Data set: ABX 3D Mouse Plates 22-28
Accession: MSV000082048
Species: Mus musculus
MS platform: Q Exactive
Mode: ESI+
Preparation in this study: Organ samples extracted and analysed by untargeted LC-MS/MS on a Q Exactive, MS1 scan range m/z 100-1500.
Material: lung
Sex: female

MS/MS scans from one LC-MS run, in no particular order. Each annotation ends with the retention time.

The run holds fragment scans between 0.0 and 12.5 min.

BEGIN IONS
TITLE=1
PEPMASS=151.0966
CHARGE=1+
68.9430 4
68.9629 4
69.9345 4
71.9296 9
77.9990 6
87.0041 15
88.0044 9
89.0598 100 C4H9O2+ (loss of C2H6O2)
90.0631 2
95.0856 4
97.0096 4
109.0760 5
110.0716 2
113.9637 6
128.0192 5
128.9633 2
128.9724 6
130.9662 9
134.0712 5
146.9731 15
148.9771 12
151.0976 8 precursor
END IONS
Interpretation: Likely formula C6H14O4 ([M+H]+, ion C6H15O4+). Class: Organooxygen compounds. tR 7.4 min.
Candidates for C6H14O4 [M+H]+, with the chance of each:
47% Triethylene glycol, OCCOCCOCCO
53% other

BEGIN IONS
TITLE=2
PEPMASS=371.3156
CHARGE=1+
51.9054 3
55.0547 5 C4H7+
57.0704 22 C4H9+ (piece *CCCC)
71.0858 29 C5H11+
90.9765 7
101.0598 59 C5H9O2+
111.0441 80 C6H7O2+
129.0546 100 C6H9O3+
146.9396 5
147.0649 64 C6H11O4+
END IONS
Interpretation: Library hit: Di(2-ethylhexyl) adipate; C22H42O4; [M+H]+; CCCCC(CC)COC(=O)CCCCC(=O)OCC(CC)CCCC. Class: Lipids and lipid-like molecules / Fatty Acyls. tR 9.0 min.

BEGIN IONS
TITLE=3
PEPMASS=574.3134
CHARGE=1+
56.9074 4
57.0340 4
67.0546 21 C5H7+
69.0701 7 C5H9+
79.0544 9 C6H7+
81.0701 27 C6H9+
83.0857 4
88.0393 5 C3H6NO2+
91.0543 9 C7H7+
93.0699 21 C7H9+
95.0856 20 C7H11+
105.0699 8 C8H9+
107.0854 7 C8H11+
109.1015 5 C8H13+
119.0854 7 C9H11+
121.1012 5 C9H13+
131.0855 5 C10H11+
211.0968 7 C11H15O4+
285.7698 4
374.2051 4
389.3052 100 C25H41O3+
390.3078 13
END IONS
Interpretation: The ion is C28H49NO9P+. Class: Glycerophospholipids. tR 6.3 min.

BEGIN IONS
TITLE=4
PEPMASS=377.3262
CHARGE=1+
83.0866 2
84.9597 2
89.0598 100
90.0631 2
107.0704 9 C4H11O3+
133.0860 40
151.0962 11 C6H15O4+
177.1124 3
195.1227 46 C8H19O5+
END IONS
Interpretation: Likely formula C21H44O5 ([M+H]+, ion C21H45O5+). Class: Organooxygen compounds. tR 7.4 min.
Candidates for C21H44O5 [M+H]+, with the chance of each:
46% 2-[2-[2-(2-tridecoxyethoxy)ethoxy]ethoxy]ethanol, CCCCCCCCCCCCCOCCOCCOCCOCCO
3% 2-[2-[2-[2-(11-methyldodecoxy)ethoxy]ethoxy]ethoxy]ethanol, CC(C)CCCCCCCCCCOCCOCCOCCOCCO
51% other

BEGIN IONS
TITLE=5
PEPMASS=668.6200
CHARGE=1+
62.9512 6
218.1789 7
260.8029 7
283.2634 100 C18H35O2+
284.2667 11
311.2939 94 C20H39O2+
321.8370 8
595.0291 9
END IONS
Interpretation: Ion formula probably C41H82NO5+. tR 8.1 min.

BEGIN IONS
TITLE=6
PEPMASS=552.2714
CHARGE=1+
50.9600 2
67.0551 2
70.0290 4 C3H4NO+
79.0546 2
86.9183 2
88.0394 100 C3H6NO2+
119.0854 4 C9H11+
155.0103 5 C3H8O5P+
227.9359 21
283.9614 20
506.8250 3
END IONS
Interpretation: The ion is C28H43NO8P+. Another ion of the same compound would help confirm this. tR 6.0 min.

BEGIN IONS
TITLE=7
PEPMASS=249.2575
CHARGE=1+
55.0549 8 C4H7+
57.0705 6 C4H9+
57.9353 11
67.0547 56 C5H7+
69.0703 21 C5H9+
81.0702 74 C6H9+
83.0858 11 C6H11+
84.9597 20
95.0857 100 C7H11+
97.1017 6 C7H13+
109.1011 50 C8H13+
137.1330 6 C10H17+
143.8479 5
192.9109 8
199.8909 7
203.8829 5
226.8985 5
226.9223 10
244.8889 5
249.2592 10 precursor
END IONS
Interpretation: The ion is C18H33+. tR 6.8 min.

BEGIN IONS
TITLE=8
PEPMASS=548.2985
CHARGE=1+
67.0546 24 C5H7+
81.0702 33 C6H9+
83.0860 7 C6H11+
88.0396 10 C3H6NO2+
95.0856 26 C7H11+
104.1070 5 C5H14NO+
107.0857 9 C8H11+
109.1012 8 C8H13+
119.0856 5 C9H11+
121.1007 8 C9H13+
131.0850 5 C10H11+
139.9271 5
154.9419 5
172.9526 10
184.0730 8 C5H15NO4P+
213.9563 22
228.9782 6
269.9828 17
363.2894 100 C23H39O3+
364.2928 17
386.1630 5
473.1970 8
END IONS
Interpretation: The ion is C26H47NO9P+. Class: Glycerophospholipids. tR 6.1 min.

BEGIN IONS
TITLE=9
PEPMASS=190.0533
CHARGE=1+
56.9654 2
58.9955 3
59.0496 73 C3H7O+
60.0812 7 C3H10N+
73.0730 2
84.0445 2
84.0809 23 C5H10N+
86.0061 12 C3H4NS+
98.0601 20 C5H8NO+ (loss of C2H4O2S)
105.0007 3
112.0216 11 C5H6NS+ (loss of C2H6O3)
118.0320 7 C4H8NOS+ (loss of C3H4O2)
130.0862 17 C6H12NO2+ (loss of COS)
132.0112 10 C4H6NO2S+ (loss of C3H6O)
136.9318 3
144.0478 100 C6H10NOS+ (loss of CH2O2)
145.0514 3
154.9418 4
158.0270 9 C6H8NO2S+ (loss of CH4O)
172.9527 11
184.9316 2
190.0532 88 precursor
END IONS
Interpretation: The ion is C7H12NO3S+. Class: Carboxylic acids and derivatives. tR 0.4 min.
Candidates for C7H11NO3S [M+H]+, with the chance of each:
16% COC(C)C1=NC(C(=O)O)CS1 (in silico)
84% other

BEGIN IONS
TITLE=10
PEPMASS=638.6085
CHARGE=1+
57.0703 6 C4H9+
283.2630 100 C18H35O2+
284.2668 12
311.2940 94 C20H39O2+
312.2978 10
444.4789 3
638.6055 22 precursor
END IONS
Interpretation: The ion is C40H80NO4+. tR 8.7 min.

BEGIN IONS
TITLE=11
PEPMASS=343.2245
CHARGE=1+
57.0704 4 C4H9+
81.0699 6 C6H9+
95.0855 7 C7H11+
130.8536 4
131.0853 4 C10H11+
145.1007 4 C11H13+
208.7907 4
246.9520 18
301.9766 6
302.9765 22
325.2137 84 C20H30NaO2+ (loss of H2O)
326.2169 8
343.2249 100 precursor
END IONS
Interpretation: Likely formula C20H32O3 ([M+Na]+, ion C20H32NaO3+). tR 6.4 min.
Candidates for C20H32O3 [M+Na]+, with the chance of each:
10% Isonerylgeraniol-18-oic acid, CC(C)=CCCC(=CCCC(C)=CCCC(C)=CCO)C(=O)O
9% CC(C)=CCCC(=CCCC(C=O)=CCCC(C)=CCO)CO
6% omega-hydroxygeranylgeranic acid, CC(=CCCC(C)=CCCC(C)=CCCC(C)=CC(=O)O)CO
4% CC(C)=CCCC(C)=CCCC(=CCCC(C)=CC(=O)O)CO
71% other

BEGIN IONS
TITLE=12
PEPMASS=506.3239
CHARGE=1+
55.0549 8 C4H7+
62.0605 61 C2H8NO+
67.0548 16 C5H7+
69.0702 7 C5H9+
81.0702 24 C6H9+
83.0859 7 C6H11+
85.8698 7
88.0396 30 C3H6NO2+
93.0700 7 C7H9+
95.0854 12 C7H11+
104.1071 15 C5H14NO+
105.0699 9 C8H9+
109.1019 10 C8H13+
121.1014 10 C9H13+
123.1170 7 C9H15+
155.0105 13 C3H8O5P+
184.0746 7
195.0029 16
274.1701 7
313.2755 9
334.3096 10 C22H40NO+
365.3058 100 C23H41O3+
END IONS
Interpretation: The ion is C25H49NO7P+. Class: Glycerophospholipids. tR 6.5 min.

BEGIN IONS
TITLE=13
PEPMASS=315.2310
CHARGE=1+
67.0549 5
79.0546 5
91.0279 5
97.0649 100 C6H9O+
109.0649 95 C7H9O+
123.0804 5 C8H11O+
131.0856 6
239.1802 6
250.9004 7
255.2116 6 C19H27+ (loss of C2H4O2)
283.2051 8
297.2221 8 C21H29O+ (loss of H2O)
304.8686 5
315.2319 77 precursor
END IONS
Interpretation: progesterone, C21H30O2, [M+H]+, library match (level 2). SMILES CC(=O)C1CCC2C3CCC4=CC(=O)CCC4(C)C3CCC12C The spectrum does not separate it from CC(=O)C1CCC2C3CC=C4CC(=O)CCC4(C)C3CCC12C. (Steroids and steroid derivatives). tR 5.9 min.
